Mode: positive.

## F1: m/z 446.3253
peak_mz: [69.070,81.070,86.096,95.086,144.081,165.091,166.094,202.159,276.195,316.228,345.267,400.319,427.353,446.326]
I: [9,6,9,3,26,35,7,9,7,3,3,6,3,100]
annotation: ["C5H9+","C6H9+","C5H12N+","C7H11+","C10H10N+","C10H13O2+",null,"C14H20N+","C17H26NO2+","C20H30NO2+",null,null,null,"precursor"]
Result: Best ion formula, uncertain: C27H44NO4+. RT = 5.5 min

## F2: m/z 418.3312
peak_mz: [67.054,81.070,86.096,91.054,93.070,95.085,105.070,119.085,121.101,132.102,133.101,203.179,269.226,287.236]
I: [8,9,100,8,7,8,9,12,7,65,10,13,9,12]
annotation: ["C5H7+","C6H9+","C5H12N+","C7H7+","C7H9+","C7H11+","C8H9+","C9H11+","C9H13+","C6H14NO2+","C10H13+","C15H23+","C20H29+","C20H31O+"]
Result: C26H44NO3+; most likely C26H43NO3 as [M+H]+. No structure assigned. Likely class: Carboxylic acids and derivatives. RT = 5.3 min

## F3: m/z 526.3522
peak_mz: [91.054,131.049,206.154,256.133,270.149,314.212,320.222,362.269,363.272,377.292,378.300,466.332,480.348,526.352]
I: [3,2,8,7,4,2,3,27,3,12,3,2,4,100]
annotation: ["C7H7+","C9H7O+","C13H20NO+","C16H18NO2+","C17H20NO2+","C20H28NO2+","C19H30NO3+","C22H36NO3+",null,"C23H39NO3+•","C23H40NO3+","C30H44NO3+ loss of C2H4O2","C31H46NO3+ loss of CH2O2","precursor"]
Result: Best ion formula, uncertain: C32H48NO5+. RT = 5.4 min

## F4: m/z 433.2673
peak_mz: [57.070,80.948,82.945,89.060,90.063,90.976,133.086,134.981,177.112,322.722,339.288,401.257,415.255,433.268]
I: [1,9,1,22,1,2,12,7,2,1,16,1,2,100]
annotation: ["C4H9+",null,null,"C4H9O2+",null,null,"C6H13O3+","CH5NaO4P+",null,null,"C19H40NaO3+ loss of CH3O3P",null,null,"precursor"]
Result: C20H43NaO6P+; most likely C20H43O6P as [M+Na]+. No structure assigned. RT = 5.6 min.
Chance of each structure for C20H43O6P [M+Na]+: mlpa(O-16:0), CCCCCCCCCCCCCCCCOCC(O)COP(=O)(O)OC, p=0.48 | 2,3-dioctoxypropyl methyl hydrogen phosphate, CCCCCCCCOCC(COP(=O)(O)OC)OCCCCCCCC, p=0.05 | none of these, p=0.47

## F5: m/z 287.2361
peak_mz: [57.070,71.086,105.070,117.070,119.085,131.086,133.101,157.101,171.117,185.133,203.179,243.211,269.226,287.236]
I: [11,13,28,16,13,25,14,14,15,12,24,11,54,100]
annotation: ["C4H9+","C5H11+","C8H9+","C9H9+","C9H11+","C10H11+","C10H13+","C12H13+","C13H15+","C14H17+","C15H23+ loss of C5H8O","C18H27+ loss of C2H4O","C20H29+ loss of H2O","precursor"]
Result: The ion is C20H31O+. RT = 5.4 min

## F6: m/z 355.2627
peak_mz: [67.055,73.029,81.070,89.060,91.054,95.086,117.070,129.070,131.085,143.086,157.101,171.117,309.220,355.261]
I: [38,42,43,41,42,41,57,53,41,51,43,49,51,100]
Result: No confident match or formula. RT = 5.2 min

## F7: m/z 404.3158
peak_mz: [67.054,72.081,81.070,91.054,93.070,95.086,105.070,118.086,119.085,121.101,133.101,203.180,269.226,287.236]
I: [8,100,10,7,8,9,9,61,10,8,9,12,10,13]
annotation: ["C5H7+","C4H10N+","C6H9+","C7H7+","C7H9+","C7H11+","C8H9+","C5H12NO2+","C9H11+","C9H13+","C10H13+","C15H23+","C20H29+","C20H31O+"]
Result: C25H42NO3+; most likely C25H41NO3 as [M+H]+. No structure assigned. Likely class: Carboxylic acids and derivatives. RT = 5.2 min

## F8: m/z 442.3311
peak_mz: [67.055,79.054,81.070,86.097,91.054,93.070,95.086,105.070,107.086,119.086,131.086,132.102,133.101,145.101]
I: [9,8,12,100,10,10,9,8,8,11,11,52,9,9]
annotation: ["C5H7+","C6H7+","C6H9+","C5H12N+","C7H7+","C7H9+","C7H11+","C8H9+","C8H11+","C9H11+","C10H11+","C6H14NO2+","C10H13+","C11H13+"]
Result: C28H44NO3+; most likely C28H43NO3 as [M+H]+. No structure assigned. Likely class: Carboxylic acids and derivatives. RT = 5.3 min

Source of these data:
Source given for the study: environmental samples
Mass spectrometer: Q Exactive
Preparation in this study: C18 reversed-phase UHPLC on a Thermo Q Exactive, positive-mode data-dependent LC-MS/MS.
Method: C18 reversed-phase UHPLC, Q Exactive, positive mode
Title: EMP 500 Metabolomics
